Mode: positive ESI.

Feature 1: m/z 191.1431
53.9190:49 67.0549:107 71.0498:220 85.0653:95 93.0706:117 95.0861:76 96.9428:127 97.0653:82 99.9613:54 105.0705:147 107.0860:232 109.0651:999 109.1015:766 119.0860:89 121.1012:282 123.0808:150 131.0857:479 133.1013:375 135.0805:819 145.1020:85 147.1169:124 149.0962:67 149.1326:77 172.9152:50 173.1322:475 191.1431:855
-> Ion formula C13H19O+; adduct and structure open.
Candidates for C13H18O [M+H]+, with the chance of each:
  4-(2,6,6-trimethylcyclohex-2-en-1-ylidene)but-3-en-2-one, CC(=O)C=C=C1C(C)=CCCC1(C)C (0.23)
  4-(6,6-dimethyl-2-bicyclo[3.1.1]hept-2-enyl)but-3-en-2-one, CC(=O)C=CC1=CCC2CC1C2(C)C (0.08)
  something else (0.69)
Annotated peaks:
  67.0549: C5H7+
  71.0498: C4H7O+
  85.0653: C5H9O+
  93.0706: C7H9+ (C6H10O lost)
  95.0861: C7H11+ (C6H8O lost)
  97.0653: C6H9O+ (C7H10 lost)
  105.0705: C8H9+ (C5H10O lost)
  107.0860: C8H11+ (C5H8O lost)
  109.0651: C7H9O+ (C6H10 lost)
  109.1015: C8H13+ (C5H6O lost)
  119.0860: C9H11+ (C4H8O lost)
  121.1012: C9H13+ (C4H6O lost)
  123.0808: C8H11O+ (C5H8 lost)
  131.0857: C10H11+ (C3H8O lost)
  133.1013: C10H13+ (C3H6O lost)
  135.0805: C9H11O+ (C4H8 lost)
  145.1020: C11H13+ (C2H6O lost)
  147.1169: C11H15+ (C2H4O lost)
  149.0962: C10H13O+ (C3H6 lost)
  149.1326: C11H17+ (C2H2O lost)
  173.1322: C13H17+ (H2O lost)
  191.1431: C13H19O+ precursor

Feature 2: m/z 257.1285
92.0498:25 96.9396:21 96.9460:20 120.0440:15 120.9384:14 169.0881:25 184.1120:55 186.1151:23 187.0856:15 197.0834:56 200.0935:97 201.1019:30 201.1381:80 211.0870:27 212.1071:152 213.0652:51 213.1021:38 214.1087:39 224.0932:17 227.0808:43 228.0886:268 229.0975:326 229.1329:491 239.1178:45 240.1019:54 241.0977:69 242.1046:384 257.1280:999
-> Ion formula C15H17N2O2+; adduct and structure open.
Annotated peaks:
  92.0498: C6H6N+
  184.1120: C13H14N+ (C2H3NO2 lost)
  197.0834: C13H11NO+•
  201.1019: C12H13N2O+ (C3H4O lost)
  201.1381: C13H17N2+ (C2O2 lost)
  211.0870: C13H11N2O+ (C2H6O lost)
  212.1071: C14H14NO+ (CH3NO lost)
  213.0652: C12H9N2O2+ (C3H8 lost)
  213.1021: C13H13N2O+ (C2H4O lost)
  229.0975: C13H13N2O2+ (C2H4 lost)
  229.1329: C14H17N2O+ (CO lost)
  239.1178: C15H15N2O+ (H2O lost)
  240.1019: C15H14NO2+ (NH3 lost)
  241.0977: C14H13N2O2+ (CH4 lost)
  242.1046: C14H14N2O2+•
  257.1280: C15H17N2O2+ precursor

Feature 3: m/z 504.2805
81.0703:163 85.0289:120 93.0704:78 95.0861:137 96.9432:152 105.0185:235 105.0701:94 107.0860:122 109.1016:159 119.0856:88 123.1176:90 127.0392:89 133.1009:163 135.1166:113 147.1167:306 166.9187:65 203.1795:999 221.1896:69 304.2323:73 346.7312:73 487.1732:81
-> Ion C24H42NO10+, likely [M+NH4]+ of C24H38O10; structure open. Class: Prenol lipids.
Annotated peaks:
  81.0703: C6H9+
  85.0289: C4H5O2+
  93.0704: C7H9+
  95.0861: C7H11+
  105.0185: C3H5O4+
  105.0701: C8H9+
  107.0860: C8H11+
  109.1016: C8H13+
  119.0856: C9H11+
  123.1176: C9H15+
  127.0392: C6H7O3+
  133.1009: C10H13+
  135.1166: C10H15+
  147.1167: C11H15+
  203.1795: C15H23+
  221.1896: C15H25O+

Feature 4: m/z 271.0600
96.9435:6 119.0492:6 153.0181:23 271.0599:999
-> Ion formula C15H11O5+; adduct and structure open. Class: Flavonoids.
Annotated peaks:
  119.0492: C8H7O+
  153.0181: C7H5O4+
  271.0599: C15H11O5+ precursor

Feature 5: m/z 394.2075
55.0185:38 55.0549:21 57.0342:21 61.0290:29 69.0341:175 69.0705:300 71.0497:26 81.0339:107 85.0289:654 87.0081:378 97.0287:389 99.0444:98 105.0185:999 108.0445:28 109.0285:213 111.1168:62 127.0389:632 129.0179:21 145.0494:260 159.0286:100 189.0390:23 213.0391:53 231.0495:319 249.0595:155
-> Ion C17H32NO9+, likely [M+NH4]+ of C17H28O9; structure open.
Annotated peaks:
  69.0341: C4H5O+
  69.0705: C5H9+
  81.0339: C5H5O+
  85.0289: C4H5O2+
  87.0081: C3H3O3+
  97.0287: C5H5O2+
  99.0444: C5H7O2+
  105.0185: C3H5O4+
  109.0285: C6H5O2+
  111.1168: C8H15+
  127.0389: C6H7O3+
  145.0494: C6H9O4+
  159.0286: C6H7O5+
  213.0391: C9H9O6+

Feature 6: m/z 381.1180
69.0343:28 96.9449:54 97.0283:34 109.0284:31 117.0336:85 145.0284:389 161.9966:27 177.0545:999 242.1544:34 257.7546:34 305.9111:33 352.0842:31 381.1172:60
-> Ion formula C18H21O9+; adduct and structure open. Class: Cinnamic acids and derivatives.
Annotated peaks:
  117.0336: C8H5O+
  145.0284: C9H5O2+
  177.0545: C10H9O3+
  381.1172: C18H21O9+ precursor

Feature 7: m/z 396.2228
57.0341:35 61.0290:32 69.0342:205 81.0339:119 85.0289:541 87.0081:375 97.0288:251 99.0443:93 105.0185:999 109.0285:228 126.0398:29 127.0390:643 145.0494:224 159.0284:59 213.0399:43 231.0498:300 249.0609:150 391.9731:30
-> Ion C17H34NO9+, likely [M+NH4]+ of C17H30O9; structure open. Class: Fatty Acyls.
Candidates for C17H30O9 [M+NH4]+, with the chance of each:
  CCCCCCCCOC1OC(COC(=O)CC(=O)O)C(O)C(O)C1O (in silico) (0.17)
  something else (0.83)
Annotated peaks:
  69.0342: C4H5O+
  81.0339: C5H5O+
  85.0289: C4H5O2+
  87.0081: C3H3O3+
  97.0288: C5H5O2+
  99.0443: C5H7O2+
  105.0185: C3H5O4+
  109.0285: C6H5O2+
  127.0390: C6H7O3+
  145.0494: C6H9O4+
  159.0284: C6H7O5+
  213.0399: C9H9O6+

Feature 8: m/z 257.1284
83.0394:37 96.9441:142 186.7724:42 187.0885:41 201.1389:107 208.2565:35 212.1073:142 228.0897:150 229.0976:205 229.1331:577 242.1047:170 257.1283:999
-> Ion formula C15H17N2O2+; adduct and structure open.
Annotated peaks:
  201.1389: C13H17N2+ (C2O2 lost)
  212.1073: C14H14NO+ (CH3NO lost)
  228.0897: C13H12N2O2+•
  229.0976: C13H13N2O2+ (C2H4 lost)
  229.1331: C14H17N2O+ (CO lost)
  242.1047: C14H14N2O2+•
  257.1283: C15H17N2O2+ precursor

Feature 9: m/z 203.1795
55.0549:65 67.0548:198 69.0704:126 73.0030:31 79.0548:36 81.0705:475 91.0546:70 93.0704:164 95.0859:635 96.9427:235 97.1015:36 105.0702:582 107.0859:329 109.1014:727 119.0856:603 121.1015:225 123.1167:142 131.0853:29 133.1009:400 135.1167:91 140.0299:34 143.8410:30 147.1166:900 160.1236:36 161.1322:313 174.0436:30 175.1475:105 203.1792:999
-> Ion formula C15H23+; adduct and structure open.
Annotated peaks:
  55.0549: C4H7+
  67.0548: C5H7+
  69.0704: C5H9+
  81.0705: C6H9+
  91.0546: C7H7+
  93.0704: C7H9+
  95.0859: C7H11+
  105.0702: C8H9+ (C7H14 lost)
  107.0859: C8H11+ (C7H12 lost)
  109.1014: C8H13+ (C7H10 lost)
  119.0856: C9H11+ (C6H12 lost)
  121.1015: C9H13+ (C6H10 lost)
  123.1167: C9H15+ (C6H8 lost)
  133.1009: C10H13+ (C5H10 lost)
  135.1167: C10H15+ (C5H8 lost)
  147.1166: C11H15+ (C4H8 lost)
  161.1322: C12H17+ (C3H6 lost)
  175.1475: C13H19+ (C2H4 lost)
  203.1792: C15H23+ precursor

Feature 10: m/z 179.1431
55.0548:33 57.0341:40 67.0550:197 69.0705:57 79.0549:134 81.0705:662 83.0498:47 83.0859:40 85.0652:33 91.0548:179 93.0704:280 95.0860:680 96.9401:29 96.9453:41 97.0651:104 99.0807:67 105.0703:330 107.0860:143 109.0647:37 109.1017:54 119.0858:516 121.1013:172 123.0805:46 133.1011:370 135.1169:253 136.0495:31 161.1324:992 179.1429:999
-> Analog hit: 12-Hydroxy lauric acid | O=C(O)CCCCCCCCCCCO | [M+H-2H2O]+ | delta -2.0157 | -H2. That gives C12H19O+. Treat the relationship as a lead only. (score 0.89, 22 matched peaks).
Annotated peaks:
  55.0548: C4H7+
  57.0341: C3H5O+
  67.0550: C5H7+
  69.0705: C5H9+
  79.0549: C6H7+
  81.0705: C6H9+ (C6H10O lost)
  83.0498: C5H7O+ (C7H12 lost)
  83.0859: C6H11+ (C6H8O lost)
  85.0652: C5H9O+ (C7H10 lost)
  91.0548: C7H7+ (C5H12O lost)
  93.0704: C7H9+ (C5H10O lost)
  95.0860: C7H11+ (C5H8O lost)
  97.0651: C6H9O+ (C6H10 lost)
  99.0807: C6H11O+ (C6H8 lost)
  105.0703: C8H9+ (C4H10O lost)
  107.0860: C8H11+ (C4H8O lost)
  109.0647: C7H9O+ (C5H10 lost)
  109.1017: C8H13+ (C4H6O lost)
  119.0858: C9H11+ (C3H8O lost)
  121.1013: C9H13+ (C3H6O lost)
  123.0805: C8H11O+ (C4H8 lost)
  133.1011: C10H13+ (C2H6O lost)
  135.1169: C10H15+ (C2H4O lost)
  161.1324: C12H17+ (H2O lost)
  179.1429: C12H19O+ precursor

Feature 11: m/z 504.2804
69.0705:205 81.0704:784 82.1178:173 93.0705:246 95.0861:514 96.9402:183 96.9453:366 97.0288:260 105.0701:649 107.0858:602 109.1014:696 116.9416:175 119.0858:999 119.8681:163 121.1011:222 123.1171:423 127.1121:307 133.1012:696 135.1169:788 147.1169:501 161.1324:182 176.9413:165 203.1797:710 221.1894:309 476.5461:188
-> Ion C24H42NO10+, likely [M+NH4]+ of C24H38O10; structure open.
Annotated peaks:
  69.0705: C5H9+
  81.0704: C6H9+
  93.0705: C7H9+
  95.0861: C7H11+
  97.0288: C5H5O2+
  105.0701: C8H9+
  107.0858: C8H11+
  109.1014: C8H13+
  119.0858: C9H11+
  121.1011: C9H13+
  123.1171: C9H15+
  127.1121: C8H15O+
  133.1012: C10H13+
  135.1169: C10H15+
  147.1169: C11H15+
  161.1324: C12H17+
  203.1797: C15H23+
  221.1894: C15H25O+

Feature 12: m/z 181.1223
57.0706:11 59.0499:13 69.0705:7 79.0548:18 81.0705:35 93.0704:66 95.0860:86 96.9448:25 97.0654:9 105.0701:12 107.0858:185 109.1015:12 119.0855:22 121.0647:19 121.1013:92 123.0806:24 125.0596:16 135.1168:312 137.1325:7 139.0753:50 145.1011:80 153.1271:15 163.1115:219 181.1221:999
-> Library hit: Dihydroactinidiolide; C11H16O2; [M+H]+; O=C1C=C2C(C)(C)CCCC2(C)O1. Compound class: Benzofurans. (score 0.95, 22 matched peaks).
Annotated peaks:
  57.0706: C4H9+
  59.0499: C3H7O+
  69.0705: C5H9+
  79.0548: C6H7+
  81.0705: C6H9+
  93.0704: C7H9+ (C4H8O2 lost)
  95.0860: C7H11+ (C4H6O2 lost)
  97.0654: C6H9O+ (C5H8O lost)
  105.0701: C8H9+ (C3H8O2 lost)
  107.0858: C8H11+ (C3H6O2 lost)
  109.1015: C8H13+ (C3H4O2 lost)
  119.0855: C9H11+ (C2H6O2 lost)
  121.0647: C8H9O+ (C3H8O lost)
  121.1013: C9H13+ (C2H4O2 lost)
  123.0806: C8H11O+ (C3H6O lost)
  125.0596: C7H9O2+ (C4H8 lost)
  135.1168: C10H15+ (CH2O2 lost)
  137.1325: C10H17+ (CO2 lost)
  139.0753: C8H11O2+ (C3H6 lost)
  145.1011: C11H13+ (2 H2O lost)
  153.1271: C10H17O+ (CO lost)
  163.1115: C11H15O+ (H2O lost)
  181.1221: C11H17O2+ precursor
